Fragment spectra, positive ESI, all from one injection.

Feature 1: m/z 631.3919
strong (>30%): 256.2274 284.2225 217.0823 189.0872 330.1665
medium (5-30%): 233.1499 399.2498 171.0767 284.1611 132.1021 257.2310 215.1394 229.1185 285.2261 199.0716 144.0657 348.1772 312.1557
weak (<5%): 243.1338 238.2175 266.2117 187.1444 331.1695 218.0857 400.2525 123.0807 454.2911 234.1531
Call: Main product ions: 330.1665 C14H24N3O6+, 284.2225 C16H30NO3+, 256.2274 C15H30NO2+, 233.1499 C10H21N2O4+, 217.0823 C8H13N2O5+, 189.0872 C7H13N2O4+. Ion C30H55N4O10+, likely [M+H]+ of C30H54N4O10; structure open. Estimated probability 0.99. Retention 6.1 min.

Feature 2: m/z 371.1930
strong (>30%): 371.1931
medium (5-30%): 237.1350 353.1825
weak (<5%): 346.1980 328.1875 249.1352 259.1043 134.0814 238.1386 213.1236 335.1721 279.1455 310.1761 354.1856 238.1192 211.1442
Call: Main product ions: 353.1825 C16H25N4O5+, 328.1875 C15H26N3O5+, 237.1350 C11H17N4O2+. Ion C16H27N4O6+, likely [M+H]+ of C16H26N4O6; structure open. Estimated probability 0.81. Retention 3.6 min.

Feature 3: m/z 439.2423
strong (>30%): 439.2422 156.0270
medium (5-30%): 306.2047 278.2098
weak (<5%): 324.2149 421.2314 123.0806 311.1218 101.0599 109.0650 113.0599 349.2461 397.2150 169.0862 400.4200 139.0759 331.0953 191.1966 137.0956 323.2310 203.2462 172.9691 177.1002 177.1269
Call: Assigned ions: 306.2047 C16H29NNaO3+, 156.0270 C4H7NNaO4+. Ion C20H36N2NaO7+, likely [M+Na]+ of C20H36N2O7; structure open. Estimated probability 0.99. Retention 5.5 min.
Chance of each structure for C20H36N2O7 [M+Na]+: 0.06 CCCCCCCC(O)CC(=O)NC(CC(C)C)C(=O)NC(CC(=O)O)C(=O)O (in silico); 0.05 CCCCCCCC(O)CC(=O)NC(C(=O)NC(CC(=O)O)C(=O)O)C(C)CC (in silico); 0.89 none of these

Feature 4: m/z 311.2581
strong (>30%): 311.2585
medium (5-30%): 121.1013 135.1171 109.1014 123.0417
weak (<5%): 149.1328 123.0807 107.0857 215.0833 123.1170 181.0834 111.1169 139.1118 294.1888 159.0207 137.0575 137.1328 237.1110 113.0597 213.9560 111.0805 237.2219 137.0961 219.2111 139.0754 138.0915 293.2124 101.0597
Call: Peaks explained: 135.1171 C10H15+, 121.1013 C9H13+, 109.1014 C8H13+. Ion formula C19H35O3+; adduct and structure open. Estimated probability 0.99. Retention 6.9 min.

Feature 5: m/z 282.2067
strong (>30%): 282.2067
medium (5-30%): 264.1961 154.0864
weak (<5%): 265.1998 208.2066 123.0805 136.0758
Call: Assigned ions: 264.1961 C16H26NO2+, 208.2066 C14H26N+, 154.0864 C8H12NO2+, 136.0758 C8H10NO+, 123.0805 C8H11O+. Ion formula C16H28NO3+; adduct and structure open. Estimated probability 0.96. Retention 4.2 min.

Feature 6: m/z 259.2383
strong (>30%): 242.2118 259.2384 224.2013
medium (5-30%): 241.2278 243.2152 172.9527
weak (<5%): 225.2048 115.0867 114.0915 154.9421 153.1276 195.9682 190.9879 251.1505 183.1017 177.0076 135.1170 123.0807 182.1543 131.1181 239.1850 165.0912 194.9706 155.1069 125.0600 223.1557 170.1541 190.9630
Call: Fragments: 242.2118 C14H28NO2+, 241.2278 C14H29N2O+, 224.2013 C14H26NO+. Ion C14H31N2O2+, likely [M+H]+ of C14H30N2O2; structure open. Estimated probability 1.00. Retention 3.7 min.
Chance of each structure for C14H30N2O2 [M+H]+: 0.12 3-hydroxydecanoyl putrescine, CCCCCCCC(O)CC(=O)NCCCCN (in silico); 0.88 none of these

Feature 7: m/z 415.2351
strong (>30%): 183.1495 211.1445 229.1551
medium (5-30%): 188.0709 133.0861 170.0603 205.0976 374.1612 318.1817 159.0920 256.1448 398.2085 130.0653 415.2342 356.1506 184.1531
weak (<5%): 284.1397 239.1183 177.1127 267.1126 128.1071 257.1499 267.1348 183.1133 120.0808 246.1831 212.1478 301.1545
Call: Fragment formulas: 211.1445 C11H19N2O2+, 183.1495 C10H19N2O+. Ion C22H31N4O4+, likely [M+H]+ of C22H30N4O4; structure open. Estimated probability 0.97. Retention 3.4 min.

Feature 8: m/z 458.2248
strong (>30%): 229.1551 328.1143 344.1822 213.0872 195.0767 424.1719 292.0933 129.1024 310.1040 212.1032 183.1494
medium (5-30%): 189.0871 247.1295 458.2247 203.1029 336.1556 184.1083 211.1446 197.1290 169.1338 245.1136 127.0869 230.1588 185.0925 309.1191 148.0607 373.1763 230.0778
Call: Peaks explained: 344.1822 C15H26N3O6+, 328.1143 C13H18N3O7+, 229.1551 C11H21N2O3+, 213.0872 C9H13N2O4+. Ion C19H32N5O8+, likely [M+H]+ of C19H31N5O8; structure open. Estimated probability 0.97. Retention 1.7 min.

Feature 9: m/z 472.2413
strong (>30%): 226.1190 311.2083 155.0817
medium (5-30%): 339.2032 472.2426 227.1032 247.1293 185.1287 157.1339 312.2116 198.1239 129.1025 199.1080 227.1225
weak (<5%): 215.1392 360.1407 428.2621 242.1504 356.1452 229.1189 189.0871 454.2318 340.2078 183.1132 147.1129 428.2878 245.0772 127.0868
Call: Fragments: 311.2083 C15H27N4O3+, 226.1190 C10H16N3O3+, 155.0817 C7H11N2O2+. Ion C20H34N5O8+, likely [M+H]+ of C20H33N5O8; structure open. Estimated probability 0.98. Retention 0.8 min.

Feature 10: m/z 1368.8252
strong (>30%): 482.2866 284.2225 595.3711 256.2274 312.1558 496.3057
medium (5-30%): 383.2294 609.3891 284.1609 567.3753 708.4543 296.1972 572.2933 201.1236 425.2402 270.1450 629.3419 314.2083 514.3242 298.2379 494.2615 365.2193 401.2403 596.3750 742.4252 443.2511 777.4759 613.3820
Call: Fragments: 284.2225 C16H30NO3+, 256.2274 C15H30NO2+. C65H114N11O20+ fits the precursor and fragments; [M+H]+ of C65H113N11O20. Structure not assigned. Retention 7.8 min.

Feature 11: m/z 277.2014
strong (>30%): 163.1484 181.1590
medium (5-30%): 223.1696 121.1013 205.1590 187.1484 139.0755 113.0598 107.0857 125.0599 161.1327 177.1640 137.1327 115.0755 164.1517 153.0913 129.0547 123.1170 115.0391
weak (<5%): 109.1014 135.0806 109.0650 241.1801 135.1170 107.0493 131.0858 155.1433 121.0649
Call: Peaks explained: 223.1696 C14H23O2+, 181.1590 C12H21O+, 163.1484 C12H19+. Ion C14H29O5+, likely [M+H]+ of C14H28O5; structure open. Estimated probability 1.00. Retention 4.8 min.

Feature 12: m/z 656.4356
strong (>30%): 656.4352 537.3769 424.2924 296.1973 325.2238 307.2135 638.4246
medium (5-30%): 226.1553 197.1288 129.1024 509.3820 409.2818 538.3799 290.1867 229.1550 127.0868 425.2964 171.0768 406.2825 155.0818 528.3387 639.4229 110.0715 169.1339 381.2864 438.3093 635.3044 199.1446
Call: Main product ions: 537.3769 C27H49N6O5+, 325.2238 C16H29N4O3+, 296.1973 C15H26N3O3+. Ion C31H58N7O8+, likely [M+H]+ of C31H57N7O8; structure open. Estimated probability 0.98. Retention 1.8 min.

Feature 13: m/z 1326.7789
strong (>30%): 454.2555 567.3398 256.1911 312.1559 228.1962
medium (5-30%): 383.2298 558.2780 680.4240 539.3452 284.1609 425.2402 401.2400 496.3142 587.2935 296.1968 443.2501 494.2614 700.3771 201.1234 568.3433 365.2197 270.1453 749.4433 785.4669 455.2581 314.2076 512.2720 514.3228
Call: Main product ions: 296.1968 C15H26N3O3+, 284.1609 C13H22N3O4+, 256.1911 C14H26NO3+, 228.1962 C13H26NO2+. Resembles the [M+H]+ spectrum of Arthrofactin (CCCCCCCC1CC(=O)NC(CC(C)C)C(=O)NC(CC(=O)O)C(=O)NC(C(C)O)C(=O)NC(CC(C)C)C(=O)NC(CC(C)C)C(=O)NC(CO)C(=O)NC(CC(C)C)C(=O)NC(CO)C(=O)NC(C(C)CC)C(=O)NC(C(C)CC)C(=O)NC(CC(=O)O)C(=O)O1, m/z 1354.8080); the precursor differs by -C2H4. So [M+H]+ of C62H107N11O20. The formula is firmer than the structure. Retention 7.5 min.

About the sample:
Source: Herbaspirillum sp. CF444
Instrument: Q Exactive
Preparation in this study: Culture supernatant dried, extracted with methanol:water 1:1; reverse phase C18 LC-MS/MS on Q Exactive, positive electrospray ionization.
Strain: Herbaspirillum sp. CF444
Medium: R2A
Extract: methanol-water (1:1)
Material: culture supernatant
Method: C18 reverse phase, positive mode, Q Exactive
Data set: Populus trees 153 microbial isolates
